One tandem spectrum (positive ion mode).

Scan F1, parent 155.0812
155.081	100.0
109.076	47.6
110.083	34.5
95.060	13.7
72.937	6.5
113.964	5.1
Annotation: C7H11N2O2+; most likely C7H10N2O2 as [M+H]+. No structure assigned. Confidence 0.98. Retention time: 123 s.
Peak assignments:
  155.081 precursor
  109.076 C6H9N2+ (loss of CH2O2)
  95.060 C5H7N2+ (loss of C2H4O2)
Ranked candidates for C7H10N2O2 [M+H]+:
  2-(3,5-dimethylimidazol-4-yl)acetic acid, Cc1ncn(C)c1CC(=O)O, p=12%
  2-(2,3-dimethylimidazol-4-yl)acetic acid, Cc1ncc(CC(=O)O)n1C, p=4%
  not listed, p=84%

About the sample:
Sample origin: Melophlus (sponge)
Study design: Marine sponges of many genera from several tropical locations were profiled by LC-MS/MS to study bromotyrosine alkaloids and their link to the microbiome. The design is observational, comparing sponge genera, with technical replicate injections per specimen.
Preparation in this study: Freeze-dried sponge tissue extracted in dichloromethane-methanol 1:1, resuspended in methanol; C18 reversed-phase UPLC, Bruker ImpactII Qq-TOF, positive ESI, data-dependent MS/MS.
Sample metadata: material: frozen sponge tissue; setting: Guam; method: C18 reversed phase, positive ESI, Bruker ImpactII Qq-TOF; extract: dichloromethane-methanol (1:1)
Dataset: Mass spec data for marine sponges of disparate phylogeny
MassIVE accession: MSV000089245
